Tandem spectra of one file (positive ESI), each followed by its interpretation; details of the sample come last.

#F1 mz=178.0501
Peak: 88.022, Intensity: 2 / Peak: 91.054, Intensity: 5 [C7H7+ loss of C2HNO3] / Peak: 95.049, Intensity: 8 [C6H7O+ loss of C3HNO2] / Peak: 119.049, Intensity: 14 [C8H7O+ loss of CHNO2] / Peak: 122.060, Intensity: 11 [C7H8NO+ loss of C2O2] / Peak: 135.031, Intensity: 8 / Peak: 141.055, Intensity: 3 / Peak: 150.055, Intensity: 100 [C8H8NO2+ loss of CO] / Peak: 172.953, Intensity: 1 / Peak: 178.050, Intensity: 33 [C9H8NO3+ precursor]
Interpretation: The ion is C9H8NO3+. It comes off at 3.4 min.

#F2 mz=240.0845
Peak: 86.060, Intensity: 3 / Peak: 87.044, Intensity: 78 [C4H7O2+] / Peak: 91.079, Intensity: 2 / Peak: 158.081, Intensity: 36 [C7H12NO3+ loss of C2H3NaO2] / Peak: 172.097, Intensity: 100 [C8H14NO3+ loss of CHNaO2] / Peak: 173.830, Intensity: 2 / Peak: 180.063, Intensity: 3 / Peak: 180.128, Intensity: 2 / Peak: 194.217, Intensity: 2 / Peak: 240.085, Intensity: 18 [C9H15NNaO5+ precursor]
Interpretation: Likely formula C9H15NO5 ([M+Na]+, ion C9H15NNaO5+). Class: Carboxylic acids and derivatives. This ion alone may not settle the call. It comes off at 4.0 min.

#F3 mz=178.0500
Peak: 88.021, Intensity: 1 / Peak: 91.054, Intensity: 4 [C7H7+ loss of C2HNO3] / Peak: 95.049, Intensity: 8 [C6H7O+ loss of C3HNO2] / Peak: 108.057, Intensity: 1 / Peak: 119.049, Intensity: 9 [C8H7O+ loss of CHNO2] / Peak: 122.060, Intensity: 10 [C7H8NO+ loss of C2O2] / Peak: 135.031, Intensity: 10 / Peak: 141.054, Intensity: 4 / Peak: 150.055, Intensity: 100 [C8H8NO2+ loss of CO] / Peak: 178.050, Intensity: 30 [C9H8NO3+ precursor]
Interpretation: Likely formula C9H7NO3 ([M+H]+, ion C9H8NO3+). It comes off at 3.2 min.
Candidates for C9H7NO3 [M+H]+, with the chance of each: 0.18 5-Methoxyisatin, COc1ccc2c(c1)C(=O)C(=O)N2; 0.82 none of these

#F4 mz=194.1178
Peak: 95.049, Intensity: 2 [C6H7O+ loss of C5H9NO] / Peak: 107.049, Intensity: 4 [C7H7O+ loss of C4H9NO] / Peak: 110.060, Intensity: 5 [C6H8NO+ loss of C5H8O] / Peak: 123.044, Intensity: 1 / Peak: 135.044, Intensity: 52 [C8H7O2+ loss of C3H9N] / Peak: 138.055, Intensity: 1 / Peak: 149.047, Intensity: 1 / Peak: 166.050, Intensity: 10 / Peak: 194.118, Intensity: 100 [C11H16NO2+ precursor]
Interpretation: The ion is C11H16NO2+. It comes off at 3.3 min.

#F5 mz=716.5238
Peak: 81.070, Intensity: 11 [C6H9+] / Peak: 83.086, Intensity: 6 [C6H11+] / Peak: 85.101, Intensity: 6 [C6H13+] / Peak: 95.086, Intensity: 26 [C7H11+] / Peak: 109.101, Intensity: 8 [C8H13+] / Peak: 405.194, Intensity: 5 / Peak: 575.503, Intensity: 100 [C37H67O4+]
Interpretation: PE 34:2, C39H74NO8P, [M+H]+; phosphatidylethanolamine by its class-specific fragments. It comes off at 4.3 min.

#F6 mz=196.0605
Peak: 110.036, Intensity: 3 [C6H6O2+•] / Peak: 122.060, Intensity: 2 [C7H8NO+ loss of C2H2O3] / Peak: 123.044, Intensity: 1 [C7H7O2+ loss of C2H3NO2] / Peak: 136.039, Intensity: 2 [C7H6NO2+ loss of C2H4O2] / Peak: 137.047, Intensity: 25 [C7H7NO2+•] / Peak: 150.055, Intensity: 11 [C8H8NO2+ loss of CH2O2] / Peak: 153.055, Intensity: 1 / Peak: 178.050, Intensity: 13 [C9H8NO3+ loss of H2O] / Peak: 181.037, Intensity: 9 [C8H7NO4+•] / Peak: 196.060, Intensity: 100 [C9H10NO4+ precursor]
Interpretation: The ion is C9H10NO4+. It comes off at 2.5 min.

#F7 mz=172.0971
Peak: 86.060, Intensity: 3 / Peak: 87.044, Intensity: 100 [C4H7O2+ loss of C4H7NO] / Peak: 89.071, Intensity: 1 / Peak: 89.940, Intensity: 1 / Peak: 101.060, Intensity: 1 / Peak: 107.950, Intensity: 2 / Peak: 125.961, Intensity: 3 / Peak: 130.966, Intensity: 3 / Peak: 148.977, Intensity: 14 / Peak: 172.097, Intensity: 25 [C8H14NO3+ precursor]
Interpretation: The ion is C8H14NO3+. Possibly formed in the source. It comes off at 3.2 min.

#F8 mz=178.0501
Peak: 88.021, Intensity: 3 / Peak: 91.054, Intensity: 4 / Peak: 95.049, Intensity: 7 [C6H7O+ loss of C3HNO2] / Peak: 119.049, Intensity: 13 [C8H7O+ loss of CHNO2] / Peak: 122.060, Intensity: 9 [C7H8NO+ loss of C2O2] / Peak: 132.081, Intensity: 1 / Peak: 135.032, Intensity: 10 / Peak: 141.054, Intensity: 4 / Peak: 150.055, Intensity: 100 [C8H8NO2+ loss of CO] / Peak: 178.050, Intensity: 31 [C9H8NO3+ precursor]
Interpretation: The ion is C9H8NO3+. It comes off at 4.3 min.

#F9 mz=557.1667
Peak: 109.028, Intensity: 3 / Peak: 117.033, Intensity: 2 / Peak: 127.039, Intensity: 2 / Peak: 145.028, Intensity: 23 [C9H5O2+] / Peak: 169.049, Intensity: 15 [C8H9O4+] / Peak: 177.055, Intensity: 100 [C10H9O3+] / Peak: 303.083, Intensity: 2 / Peak: 311.073, Intensity: 1 / Peak: 505.190, Intensity: 2 / Peak: 539.774, Intensity: 2
Interpretation: The ion is C28H29O12+. Class: Cinnamic acids and derivatives. It comes off at 4.2 min.

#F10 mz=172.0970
Peak: 86.060, Intensity: 1 / Peak: 87.044, Intensity: 100 [C4H7O2+ loss of C4H7NO] / Peak: 89.071, Intensity: 1 / Peak: 89.940, Intensity: 2 / Peak: 101.060, Intensity: 4 / Peak: 107.950, Intensity: 1 / Peak: 125.961, Intensity: 4 / Peak: 130.967, Intensity: 6 / Peak: 148.977, Intensity: 13 / Peak: 172.097, Intensity: 25 [C8H14NO3+ precursor]
Interpretation: The ion is C8H14NO3+. Possibly formed in the source. It comes off at 3.1 min.

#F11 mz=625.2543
Peak: 121.065, Intensity: 8 [C8H9O+] / Peak: 164.048, Intensity: 6 / Peak: 201.054, Intensity: 9 [C12H9O3+] / Peak: 265.086, Intensity: 14 [C17H13O3+] / Peak: 292.073, Intensity: 8 / Peak: 293.080, Intensity: 33 / Peak: 307.096, Intensity: 37 [C19H15O4+] / Peak: 325.107, Intensity: 100 [C19H17O5+] / Peak: 351.087, Intensity: 38 [C20H15O6+] / Peak: 462.191, Intensity: 26 [C27H28NO6+]
Interpretation: Tentative: Grossamide or its isomer (C36H36N2O8, [M+H]+), COc1cc(C2Oc3c(OC)cc(C=CC(=O)NCCc4ccc(O)cc4)cc3C2C(=O)NCCc2ccc(O)cc2)ccc1O, or a close isomer. (2-arylbenzofuran flavonoids). It comes off at 3.8 min.

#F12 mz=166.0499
Peak: 95.049, Intensity: 11 [C6H7O+ loss of C2HNO2] / Peak: 107.036, Intensity: 1 / Peak: 110.060, Intensity: 5 [C6H8NO+ loss of C2O2] / Peak: 120.081, Intensity: 1 / Peak: 122.060, Intensity: 10 [C7H8NO+ loss of CO2] / Peak: 123.044, Intensity: 13 [C7H7O2+ loss of HNCO] / Peak: 138.055, Intensity: 3 [C7H8NO2+ loss of CO] / Peak: 141.055, Intensity: 2 / Peak: 151.026, Intensity: 3 [C7H5NO3+•] / Peak: 166.050, Intensity: 100 [C8H8NO3+ precursor]
Interpretation: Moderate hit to Coixol, COc1ccc2[nH]c(=O)oc2c1; C8H7NO3 as [M+H]+. The formula is firmer than the structure. It comes off at 2.4 min.

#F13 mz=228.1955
Peak: 81.070, Intensity: 45 [C6H9+] / Peak: 83.086, Intensity: 30 [C6H11+] / Peak: 95.085, Intensity: 100 [C7H11+] / Peak: 97.101, Intensity: 30 [C7H13+] / Peak: 109.101, Intensity: 67 [C8H13+] / Peak: 119.086, Intensity: 15 [C9H11+] / Peak: 133.101, Intensity: 17 [C10H13+ loss of C3H13NO2] / Peak: 175.148, Intensity: 75 [C13H19+ loss of 2 H2O + NH3] / Peak: 193.159, Intensity: 20 [C13H21O+ loss of H2O + NH3] / Peak: 228.196, Intensity: 15 [C13H26NO2+ precursor]
Interpretation: The ion is C13H26NO2+. It comes off at 4.0 min.

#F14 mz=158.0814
Peak: 86.060, Intensity: 36 [C4H8NO+ loss of C3H4O2] / Peak: 87.044, Intensity: 96 [C4H7O2+ loss of C3H5NO] / Peak: 97.008, Intensity: 9 / Peak: 98.097, Intensity: 2 / Peak: 102.091, Intensity: 19 [C5H12NO+ loss of C2O2] / Peak: 106.992, Intensity: 4 / Peak: 112.076, Intensity: 19 [C6H10NO+ loss of CH2O2] / Peak: 116.070, Intensity: 3 / Peak: 125.003, Intensity: 20 / Peak: 158.081, Intensity: 100 [C7H12NO3+ precursor]
Interpretation: Ion formula probably C7H12NO3+. It comes off at 4.3 min.

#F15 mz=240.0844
Peak: 86.060, Intensity: 3 / Peak: 87.044, Intensity: 77 [C4H7O2+] / Peak: 121.970, Intensity: 2 / Peak: 150.108, Intensity: 1 / Peak: 158.081, Intensity: 31 [C7H12NO3+ loss of C2H3NaO2] / Peak: 172.097, Intensity: 100 [C8H14NO3+ loss of CHNaO2] / Peak: 180.064, Intensity: 2 / Peak: 240.084, Intensity: 19 [C9H15NNaO5+ precursor]
Interpretation: Likely formula C9H15NO5 ([M+Na]+, ion C9H15NNaO5+). Class: Carboxylic acids and derivatives. This ion alone may not settle the call. It comes off at 4.1 min.

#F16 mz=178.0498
Peak: 91.054, Intensity: 2 / Peak: 95.049, Intensity: 9 [C6H7O+ loss of C3HNO2] / Peak: 119.049, Intensity: 9 [C8H7O+ loss of CHNO2] / Peak: 122.060, Intensity: 10 [C7H8NO+ loss of C2O2] / Peak: 123.044, Intensity: 2 / Peak: 135.031, Intensity: 10 [C7H5NO2+•] / Peak: 141.055, Intensity: 3 / Peak: 146.032, Intensity: 2 / Peak: 150.055, Intensity: 100 [C8H8NO2+ loss of CO] / Peak: 178.050, Intensity: 32 [C9H8NO3+ precursor]
Interpretation: The ion is C9H8NO3+. It comes off at 2.5 min.

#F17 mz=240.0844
Peak: 86.060, Intensity: 4 / Peak: 87.044, Intensity: 63 [C4H7O2+] / Peak: 132.872, Intensity: 1 / Peak: 152.032, Intensity: 1 / Peak: 158.081, Intensity: 31 [C7H12NO3+ loss of C2H3NaO2] / Peak: 172.097, Intensity: 100 [C8H14NO3+ loss of CHNaO2] / Peak: 180.063, Intensity: 2 / Peak: 240.084, Intensity: 13 [C9H15NNaO5+ precursor]
Interpretation: Likely formula C9H15NO5 ([M+Na]+, ion C9H15NNaO5+). This ion alone may not settle the call. It comes off at 4.4 min.

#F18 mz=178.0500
Peak: 88.022, Intensity: 1 / Peak: 91.054, Intensity: 3 / Peak: 95.049, Intensity: 8 [C6H7O+ loss of C3HNO2] / Peak: 119.049, Intensity: 10 [C8H7O+ loss of CHNO2] / Peak: 122.060, Intensity: 10 [C7H8NO+ loss of C2O2] / Peak: 135.031, Intensity: 9 / Peak: 141.054, Intensity: 3 / Peak: 150.055, Intensity: 100 [C8H8NO2+ loss of CO] / Peak: 178.050, Intensity: 34 [C9H8NO3+ precursor]
Interpretation: The ion is C9H8NO3+. It comes off at 3.3 min.

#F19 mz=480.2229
Peak: 93.034, Intensity: 10 [C6H5O+] / Peak: 106.041, Intensity: 6 / Peak: 121.065, Intensity: 12 [C8H9O+] / Peak: 125.060, Intensity: 6 [C7H9O2+] / Peak: 149.060, Intensity: 34 [C9H9O2+] / Peak: 153.091, Intensity: 12 [C9H13O2+] / Peak: 177.055, Intensity: 31 [C10H9O3+] / Peak: 181.086, Intensity: 26 [C10H13O3+] / Peak: 191.070, Intensity: 3 / Peak: 209.081, Intensity: 100 [C11H13O4+]
Interpretation: Likely formula C24H30O9 ([M+NH4]+, ion C24H34NO9+). It comes off at 2.5 min.

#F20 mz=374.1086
Peak: 85.028, Intensity: 4 [C4H5O2+] / Peak: 86.097, Intensity: 3 / Peak: 91.054, Intensity: 3 / Peak: 95.049, Intensity: 3 [C6H7O+] / Peak: 110.060, Intensity: 11 [C6H8NO+] / Peak: 123.044, Intensity: 7 / Peak: 138.055, Intensity: 4 [C7H8NO2+] / Peak: 166.050, Intensity: 100 [C8H8NO3+] / Peak: 194.045, Intensity: 90 [C9H8NO4+] / Peak: 212.055, Intensity: 9 [C9H10NO5+]
Interpretation: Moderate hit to DIMBOA + O-Hex, COc1ccc2c(c1)OC(OC1OC(CO)C(O)C(O)C1O)C(=O)N2O; C15H19NO10 as [M+H]+. The formula is firmer than the structure. It comes off at 2.3 min.

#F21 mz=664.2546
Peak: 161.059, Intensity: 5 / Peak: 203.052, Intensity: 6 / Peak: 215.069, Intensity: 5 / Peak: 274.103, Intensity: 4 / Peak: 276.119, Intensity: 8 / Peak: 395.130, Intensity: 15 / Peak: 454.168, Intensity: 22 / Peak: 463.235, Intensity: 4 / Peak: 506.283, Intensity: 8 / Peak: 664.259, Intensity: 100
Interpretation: No annotation. It comes off at 2.3 min.

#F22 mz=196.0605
Peak: 125.060, Intensity: 12 [C7H9O2+ loss of C2HNO2] / Peak: 137.047, Intensity: 21 [C7H7NO2+•] / Peak: 150.055, Intensity: 31 [C8H8NO2+ loss of CH2O2] / Peak: 152.071, Intensity: 6 [C8H10NO2+ loss of CO2] / Peak: 153.055, Intensity: 30 [C8H9O3+ loss of HNCO] / Peak: 164.034, Intensity: 5 [C8H6NO3+ loss of CH4O] / Peak: 165.042, Intensity: 4 [C8H7NO3+•] / Peak: 178.050, Intensity: 39 [C9H8NO3+ loss of H2O] / Peak: 181.037, Intensity: 11 [C8H7NO4+•] / Peak: 196.060, Intensity: 100 [C9H10NO4+ precursor]
Interpretation: Likely formula C9H9NO4 ([M+H]+, ion C9H10NO4+). It comes off at 2.6 min.
Candidates for C9H9NO4 [M+H]+, with the chance of each: 0.17 5,6-dimethoxy-1H-2,1-benzoxazol-3-one, COc1cc2[nH]oc(=O)c2cc1OC; 0.10 5,6-dimethoxy-3H-1,3-benzoxazol-2-one, COc1cc2[nH]c(=O)oc2cc1OC; 0.08 2-Hydroxy-6,7-dimethoxybenzoxazole, COc1ccc2[nH]c(=O)oc2c1OC; 0.65 none of these

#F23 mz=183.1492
Peak: 83.049, Intensity: 1 / Peak: 85.065, Intensity: 10 [C5H9O+ loss of C5H10N2] / Peak: 100.076, Intensity: 11 [C5H10NO+ loss of C5H9N] / Peak: 156.138, Intensity: 100 [C9H18NO+ loss of HCN] / Peak: 183.149, Intensity: 14 [C10H19N2O+ precursor]
Interpretation: Likely formula C10H18N2O ([M+H]+, ion C10H19N2O+). It comes off at 2.9 min.

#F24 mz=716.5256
Peak: 81.070, Intensity: 24 [C6H9+] / Peak: 83.086, Intensity: 7 [C6H11+] / Peak: 95.085, Intensity: 13 [C7H11+] / Peak: 102.900, Intensity: 5 / Peak: 109.102, Intensity: 5 [C8H13+] / Peak: 121.103, Intensity: 5 / Peak: 123.117, Intensity: 7 [C9H15+] / Peak: 202.106, Intensity: 6 / Peak: 481.822, Intensity: 6 / Peak: 575.503, Intensity: 100 [C37H67O4+]
Interpretation: PE 34:2, C39H74NO8P, [M+H]+; phosphatidylethanolamine by its class-specific fragments. It comes off at 4.2 min.

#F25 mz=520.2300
Peak: 76.022, Intensity: 6 [C2H6NS+] / Peak: 116.017, Intensity: 5 [C4H6NOS+] / Peak: 144.011, Intensity: 5 [C5H6NO2S+] / Peak: 162.022, Intensity: 19 [C5H8NO3S+] / Peak: 179.048, Intensity: 20 [C5H11N2O3S+] / Peak: 207.064, Intensity: 9 [C11H11O4+] / Peak: 252.141, Intensity: 10 [C14H22NOS+] / Peak: 270.151, Intensity: 27 [C14H24NO2S+] / Peak: 288.162, Intensity: 9 [C14H26NO3S+] / Peak: 373.179, Intensity: 100 [C17H29N2O5S+]
Interpretation: Likely formula C22H37N3O9S ([M+H]+, ion C22H38N3O9S+). It comes off at 2.8 min.

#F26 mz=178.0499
Peak: 91.054, Intensity: 3 / Peak: 95.049, Intensity: 8 [C6H7O+ loss of C3HNO2] / Peak: 119.049, Intensity: 9 [C8H7O+ loss of CHNO2] / Peak: 122.060, Intensity: 9 [C7H8NO+ loss of C2O2] / Peak: 135.031, Intensity: 9 / Peak: 141.054, Intensity: 3 / Peak: 150.055, Intensity: 100 [C8H8NO2+ loss of CO] / Peak: 178.050, Intensity: 32 [C9H8NO3+ precursor]
Interpretation: Likely formula C9H7NO3 ([M+H]+, ion C9H8NO3+). It comes off at 2.8 min.
Candidates for C9H7NO3 [M+H]+, with the chance of each: 0.18 5-Methoxyisatin, COc1ccc2c(c1)C(=O)C(=O)N2; 0.82 none of these

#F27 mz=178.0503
Peak: 91.054, Intensity: 4 / Peak: 95.049, Intensity: 8 [C6H7O+ loss of C3HNO2] / Peak: 119.049, Intensity: 11 [C8H7O+ loss of CHNO2] / Peak: 122.060, Intensity: 10 [C7H8NO+ loss of C2O2] / Peak: 135.031, Intensity: 7 / Peak: 141.054, Intensity: 1 / Peak: 150.055, Intensity: 100 [C8H8NO2+ loss of CO] / Peak: 178.050, Intensity: 29 [C9H8NO3+ precursor]
Interpretation: Likely formula C9H7NO3 ([M+H]+, ion C9H8NO3+). It comes off at 3.1 min.
Candidates for C9H7NO3 [M+H]+, with the chance of each: 0.18 5-Methoxyisatin, COc1ccc2c(c1)C(=O)C(=O)N2; 0.82 none of these

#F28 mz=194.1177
Peak: 105.070, Intensity: 2 / Peak: 106.073, Intensity: 4 / Peak: 107.049, Intensity: 4 [C7H7O+ loss of C4H9NO] / Peak: 110.060, Intensity: 2 / Peak: 133.065, Intensity: 1 / Peak: 134.068, Intensity: 8 / Peak: 135.044, Intensity: 51 [C8H7O2+ loss of C3H9N] / Peak: 162.063, Intensity: 13 / Peak: 166.050, Intensity: 3 / Peak: 194.117, Intensity: 100 [C11H16NO2+ precursor]
Interpretation: The ion is C11H16NO2+. It comes off at 4.3 min.

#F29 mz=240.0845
Peak: 86.060, Intensity: 3 / Peak: 87.044, Intensity: 73 [C4H7O2+] / Peak: 152.032, Intensity: 2 / Peak: 154.035, Intensity: 1 / Peak: 158.081, Intensity: 30 [C7H12NO3+ loss of C2H3NaO2] / Peak: 172.097, Intensity: 100 [C8H14NO3+ loss of CHNaO2] / Peak: 180.062, Intensity: 5 / Peak: 240.084, Intensity: 19 [C9H15NNaO5+ precursor]
Interpretation: Likely formula C9H15NO5 ([M+Na]+, ion C9H15NNaO5+). Class: Carboxylic acids and derivatives. This ion alone may not settle the call. It comes off at 4.3 min.

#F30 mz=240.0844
Peak: 80.929, Intensity: 1 / Peak: 86.060, Intensity: 4 / Peak: 87.044, Intensity: 71 [C4H7O2+] / Peak: 122.988, Intensity: 2 / Peak: 158.081, Intensity: 30 [C7H12NO3+ loss of C2H3NaO2] / Peak: 172.097, Intensity: 100 [C8H14NO3+ loss of CHNaO2] / Peak: 180.063, Intensity: 3 / Peak: 217.031, Intensity: 3 / Peak: 218.272, Intensity: 2 / Peak: 240.085, Intensity: 17 [C9H15NNaO5+ precursor]
Interpretation: Likely formula C9H15NO5 ([M+Na]+, ion C9H15NNaO5+). Class: Carboxylic acids and derivatives. This ion alone may not settle the call. It comes off at 3.7 min.

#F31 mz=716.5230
Peak: 81.070, Intensity: 38 [C6H9+] / Peak: 95.086, Intensity: 29 [C7H11+] / Peak: 109.101, Intensity: 6 [C8H13+] / Peak: 575.504, Intensity: 100 [C37H67O4+] / Peak: 660.496, Intensity: 7 [C36H71NO7P+ loss of C3H4O]
Interpretation: Level 3: PE 34:2 | C39H74NO8P | [M+H]+. It comes off at 4.2 min.

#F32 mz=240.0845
Peak: 86.060, Intensity: 2 / Peak: 87.044, Intensity: 68 [C4H7O2+] / Peak: 158.081, Intensity: 30 [C7H12NO3+ loss of C2H3NaO2] / Peak: 172.097, Intensity: 100 [C8H14NO3+ loss of CHNaO2] / Peak: 180.063, Intensity: 3 / Peak: 240.084, Intensity: 16 [C9H15NNaO5+ precursor]
Interpretation: Likely formula C9H15NO5 ([M+Na]+, ion C9H15NNaO5+). Class: Carboxylic acids and derivatives. This ion alone may not settle the call. It comes off at 3.8 min.

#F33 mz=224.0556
Peak: 123.044, Intensity: 13 [C7H7O2+] / Peak: 137.048, Intensity: 27 [C7H7NO2+•] / Peak: 153.042, Intensity: 11 [C7H7NO3+•] / Peak: 155.974, Intensity: 12 / Peak: 164.034, Intensity: 15 [C8H6NO3+ loss of C2H4O2] / Peak: 166.013, Intensity: 12 [C7H4NO4+ loss of C3H6O] / Peak: 179.058, Intensity: 43 [C9H9NO3+•] / Peak: 181.037, Intensity: 12 [C8H7NO4+•] / Peak: 196.061, Intensity: 49 [C9H10NO4+ loss of CO] / Peak: 224.056, Intensity: 100 [C10H10NO5+ precursor]
Interpretation: The ion is C10H10NO5+. It comes off at 2.3 min.

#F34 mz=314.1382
Peak: 117.033, Intensity: 2 / Peak: 121.065, Intensity: 28 [C8H9O+] / Peak: 145.028, Intensity: 31 [C9H5O2+] / Peak: 177.055, Intensity: 100 [C10H9O3+] / Peak: 269.113, Intensity: 2 / Peak: 314.138, Intensity: 19 [C18H20NO4+ precursor]
Interpretation: The ion is C18H20NO4+. Class: Phenols. It comes off at 3.0 min.

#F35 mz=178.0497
Peak: 88.022, Intensity: 3 / Peak: 91.054, Intensity: 3 / Peak: 95.049, Intensity: 8 [C6H7O+ loss of C3HNO2] / Peak: 119.049, Intensity: 9 [C8H7O+ loss of CHNO2] / Peak: 122.060, Intensity: 11 [C7H8NO+ loss of C2O2] / Peak: 135.031, Intensity: 8 / Peak: 141.055, Intensity: 3 / Peak: 150.055, Intensity: 100 [C8H8NO2+ loss of CO] / Peak: 178.050, Intensity: 32 [C9H8NO3+ precursor]
Interpretation: The ion is C9H8NO3+. It comes off at 2.6 min.

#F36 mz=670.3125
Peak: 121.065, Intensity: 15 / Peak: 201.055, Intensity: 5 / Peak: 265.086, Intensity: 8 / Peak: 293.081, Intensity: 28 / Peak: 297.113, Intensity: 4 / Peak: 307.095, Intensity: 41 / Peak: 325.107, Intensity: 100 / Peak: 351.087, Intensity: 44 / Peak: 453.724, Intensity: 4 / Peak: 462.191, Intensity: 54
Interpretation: Unknown. It comes off at 3.8 min.

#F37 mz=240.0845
Peak: 78.088, Intensity: 1 / Peak: 86.060, Intensity: 2 / Peak: 87.044, Intensity: 80 [C4H7O2+] / Peak: 152.031, Intensity: 2 / Peak: 158.081, Intensity: 36 [C7H12NO3+ loss of C2H3NaO2] / Peak: 172.097, Intensity: 100 [C8H14NO3+ loss of CHNaO2] / Peak: 180.063, Intensity: 3 / Peak: 240.085, Intensity: 18 [C9H15NNaO5+ precursor]
Interpretation: Likely formula C9H15NO5 ([M+Na]+, ion C9H15NNaO5+). Class: Carboxylic acids and derivatives. This ion alone may not settle the call. It comes off at 3.9 min.

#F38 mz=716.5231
Peak: 81.070, Intensity: 21 [C6H9+] / Peak: 91.930, Intensity: 7 / Peak: 95.085, Intensity: 34 [C7H11+] / Peak: 109.101, Intensity: 5 [C8H13+] / Peak: 123.117, Intensity: 7 [C9H15+] / Peak: 341.653, Intensity: 6 / Peak: 434.792, Intensity: 6 / Peak: 575.504, Intensity: 100 [C37H67O4+]
Interpretation: Level 3: PE 34:2 | C39H74NO8P | [M+H]+. It comes off at 4.4 min.

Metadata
Sample origin: Zea mays, Bacillus subtilis
Mass spectrometer: Q-Exactive
Preparation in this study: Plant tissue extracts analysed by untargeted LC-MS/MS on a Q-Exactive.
Time: time point T4
Material: root
Study: Corn Time Laps II
